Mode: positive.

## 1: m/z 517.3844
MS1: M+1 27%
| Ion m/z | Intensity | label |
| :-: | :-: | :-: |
| 59.0603 | 100.0 | C2H7N2+ |
| 102.0913 | 6.3 | C5H12NO+ |
| 123.1169 | 11.9 | C9H15+ |
| 202.1076 | 17.8 | C9H16NO4+ |
| 216.1232 | 6.6 | C10H18NO4+ |
| 341.2100 | 7.6 |  |
| 476.3167 | 8.9 |  |
Best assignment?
The ion is C27H53N2O7+. This ion alone may not settle the call. Retention 3.7 min. Energy setting: 30.

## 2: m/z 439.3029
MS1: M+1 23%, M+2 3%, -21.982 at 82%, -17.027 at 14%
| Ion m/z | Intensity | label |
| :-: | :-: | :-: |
| 57.0697 | 1.0 |  |
| 59.0602 | 3.1 |  |
| 69.0698 | 1.2 |  |
| 71.0854 | 1.0 |  |
| 81.0696 | 0.8 |  |
| 83.0854 | 1.0 |  |
| 88.1119 | 4.2 |  |
| 89.0595 | 3.6 |  |
| 95.0853 | 1.9 | C7H11+ |
| 97.0646 | 0.8 |  |
| 97.1009 | 1.1 |  |
| 99.0437 | 0.9 |  |
| 102.1275 | 1.4 |  |
| 109.1009 | 4.2 | C8H13+ |
| 111.1168 | 1.3 |  |
| 113.0957 | 0.8 |  |
| 121.1009 | 0.9 |  |
| 123.0801 | 1.2 |  |
| 123.0917 | 1.1 |  |
| 123.1165 | 2.7 | C9H15+ |
| 127.1114 | 0.7 |  |
| 133.0858 | 3.5 |  |
| 134.0895 | 1.2 |  |
| 137.0961 | 0.7 |  |
| 137.1326 | 1.7 | C10H17+ |
| 149.1322 | 0.8 |  |
| 151.1478 | 2.3 | C11H19+ |
| 177.1129 | 0.7 |  |
| 184.0739 | 1.4 |  |
| 185.1281 | 4.4 |  |
| 239.1491 | 2.5 | C10H23O6+ |
| 240.1533 | 1.3 |  |
| 379.2817 | 33.5 | C21H40NaO4+ loss of C2H4O2 |
| 380.2834 | 0.8 |  |
| 380.3172 | 0.8 |  |
| 439.3029 | 100.0 | precursor |
Which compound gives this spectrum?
C23H44NaO6+; most likely C23H44O6 as [M+Na]+. No structure assigned. Retention 3.5 min. Energy setting: 30.

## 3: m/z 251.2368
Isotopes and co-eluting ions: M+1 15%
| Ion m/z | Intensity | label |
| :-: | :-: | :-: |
| 69.0699 | 45.9 | C5H9+ loss of C12H22O |
| 97.1011 | 19.4 | C7H13+ loss of C10H18O |
| 111.1168 | 100.0 | C8H15+ loss of C9H16O |
| 121.1020 | 16.5 | C9H13+ loss of C8H18O |
| 123.1170 | 11.9 | C9H15+ loss of C8H16O |
| 125.0957 | 19.6 | C8H13O+ loss of C9H18 |
| 135.1171 | 13.5 | C10H15+ loss of C7H16O |
| 137.1322 | 19.0 | C10H17+ loss of C7H14O |
| 155.1434 | 21.8 | C10H19O+ loss of C7H12 |
| 163.1483 | 17.2 | C12H19+ loss of C5H12O |
| 181.1590 | 47.0 | C12H21O+ loss of C5H10 |
| 251.2380 | 40.6 | precursor |
Best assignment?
The ion is C17H31O+. Retention 3.7 min. Energy setting: 30.

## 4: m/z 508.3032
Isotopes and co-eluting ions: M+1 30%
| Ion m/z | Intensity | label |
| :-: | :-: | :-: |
| 67.0543 | 1.2 |  |
| 69.0698 | 2.2 |  |
| 81.0698 | 2.6 |  |
| 83.0854 | 2.7 |  |
| 88.1119 | 1.2 |  |
| 95.0854 | 4.4 | C7H11+ |
| 97.1010 | 2.4 |  |
| 109.1010 | 2.6 |  |
| 111.1167 | 1.1 |  |
| 121.1011 | 1.5 |  |
| 123.1169 | 1.1 |  |
| 135.1169 | 1.7 |  |
| 149.1329 | 1.3 |  |
| 247.2404 | 1.0 |  |
| 265.2526 | 3.0 |  |
| 308.2956 | 2.4 |  |
| 367.2841 | 100.0 | C22H39O4+ loss of C2H8NO4P |
| 368.2873 | 5.9 |  |
Annotation?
The ion is C24H47NO8P+. Class: Glycerophospholipids. Retention 3.5 min. Energy setting: 30.

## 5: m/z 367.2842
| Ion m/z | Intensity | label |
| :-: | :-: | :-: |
| 69.0697 | 27.8 | C5H9+ |
| 81.0697 | 24.4 | C6H9+ |
| 83.0854 | 30.1 | C6H11+ |
| 95.0857 | 37.8 | C7H11+ |
| 97.1013 | 31.6 | C7H13+ |
| 109.1012 | 38.2 | C8H13+ |
| 121.1018 | 20.8 | C9H13+ |
| 132.8744 | 19.8 |  |
| 186.1674 | 18.9 |  |
| 282.7601 | 16.3 |  |
| 334.1063 | 18.0 |  |
| 367.2837 | 100.0 | precursor |
Annotation?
The ion is C22H39O4+. Retention 3.5 min. Energy setting: 30.

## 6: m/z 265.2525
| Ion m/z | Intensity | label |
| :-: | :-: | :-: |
| 82.9237 | 31.6 |  |
| 95.0854 | 37.9 | C7H11+ loss of C11H22O |
| 97.1010 | 38.2 | C7H13+ loss of C11H20O |
| 109.1010 | 27.6 | C8H13+ loss of C10H20O |
| 111.0805 | 35.4 | C7H11O+ loss of C11H22 |
| 121.1011 | 54.6 | C9H13+ loss of C9H20O |
| 135.1175 | 60.8 | C10H15+ loss of C8H18O |
| 193.1601 | 31.7 |  |
| 247.2428 | 31.0 |  |
| 265.2530 | 100.0 | precursor |
Identity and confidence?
The ion is C18H33O+. Retention 3.5 min. Energy setting: 30.

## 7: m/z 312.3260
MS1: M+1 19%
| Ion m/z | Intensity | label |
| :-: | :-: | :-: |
| 62.9770 | 3.4 |  |
| 95.0852 | 3.5 | C7H11+ |
| 98.8672 | 3.3 |  |
| 109.1015 | 3.8 | C8H13+ |
| 142.9645 | 2.9 |  |
| 270.2793 | 55.7 | C17H36NO+ loss of C3H6 |
| 312.3257 | 100.0 | precursor |
Annotation?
The ion is C20H42NO+. Retention 3.6 min. Energy setting: 30.

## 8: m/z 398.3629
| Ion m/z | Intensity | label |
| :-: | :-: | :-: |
| 67.0986 | 55.4 |  |
| 88.1120 | 73.1 | C5H14N+ |
| 123.0809 | 65.9 | C8H11O+ |
| 123.1163 | 100.0 | C9H15+ |
Annotation?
The ion is C24H48NO3+. Retention 3.6 min. Energy setting: 30.

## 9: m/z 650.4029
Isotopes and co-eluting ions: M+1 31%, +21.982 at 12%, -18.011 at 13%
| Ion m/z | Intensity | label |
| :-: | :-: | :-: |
| 86.0961 | 3.1 |  |
| 124.9997 | 1.0 |  |
| 184.0731 | 100.0 | C5H15NO4P+ |
| 185.0766 | 3.6 |  |
| 186.0769 | 1.4 |  |
| 650.4016 | 4.4 | precursor |
What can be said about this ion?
The ion is C32H61NO10P+. Class: Glycerophospholipids. Retention 3.6 min. Energy setting: 30.

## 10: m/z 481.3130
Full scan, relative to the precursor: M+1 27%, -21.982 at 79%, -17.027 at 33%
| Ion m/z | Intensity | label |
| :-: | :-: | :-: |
| 59.0602 | 5.0 |  |
| 100.0676 | 3.1 |  |
| 109.1014 | 4.0 | C8H13+ |
| 123.1166 | 5.3 | C9H15+ |
| 421.2919 | 45.3 | C23H42NaO5+ loss of C2H4O2 |
| 481.3136 | 100.0 | precursor |
Which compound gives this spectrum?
C25H46NaO7+; most likely C25H46O7 as [M+Na]+. No structure assigned. This ion alone may not settle the call. Retention 3.7 min. Energy setting: 30.

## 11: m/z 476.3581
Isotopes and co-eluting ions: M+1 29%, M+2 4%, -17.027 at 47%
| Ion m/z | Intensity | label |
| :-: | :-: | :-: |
| 57.0334 | 3.7 |  |
| 67.0544 | 1.5 |  |
| 69.0697 | 1.2 |  |
| 81.0698 | 1.9 |  |
| 83.0853 | 1.9 |  |
| 88.1121 | 1.9 |  |
| 95.0854 | 3.3 |  |
| 97.0645 | 1.4 |  |
| 97.1012 | 2.1 |  |
| 99.0444 | 1.3 |  |
| 109.1014 | 2.4 |  |
| 113.0591 | 1.5 |  |
| 117.0544 | 63.6 | C5H9O3+ |
| 121.1010 | 2.5 |  |
| 123.1168 | 1.9 |  |
| 135.1167 | 1.7 |  |
| 149.1325 | 2.1 |  |
| 159.0652 | 3.7 |  |
| 247.2425 | 1.4 |  |
| 265.2523 | 8.8 | C18H33O+ |
| 339.2889 | 26.3 | C21H39O3+ loss of C4H11NO4 |
| 381.2999 | 100.0 | C23H41O4+ loss of C2H9NO3 |
| 382.3041 | 4.8 |  |
What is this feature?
The ion is C25H50NO7+. Retention 3.8 min. Energy setting: 30.

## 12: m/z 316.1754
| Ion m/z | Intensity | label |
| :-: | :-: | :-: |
| 90.9961 | 67.5 |  |
| 102.0913 | 100.0 | C5H12NO+ |
| 111.0438 | 97.8 | C6H7O2+ |
| 123.1162 | 76.5 | C9H15+ loss of C6H11NO6 |
| 216.1225 | 72.8 | C10H18NO4+ loss of C5H8O2 |
Which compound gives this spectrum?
The ion is C15H26NO6+. This ion alone may not settle the call. Retention 3.5 min. Energy setting: 30.

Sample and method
Organism: Caenorhabditis elegans
MS platform: Thermo Orbitrap ID-X Tribrid
Sample: method: positive mode lipidomics, C18; material: whole worms (day 1 adults); genotype: osm-8(dr170) mutant; time: day 1 adult; medium: NGM plates with OP50, 51 mM NaCl; chromatography: Reversed phase; Thermo Accucore Vanquish C18+ UHPLC (100 x 2.1mm, 1.5um)
Title: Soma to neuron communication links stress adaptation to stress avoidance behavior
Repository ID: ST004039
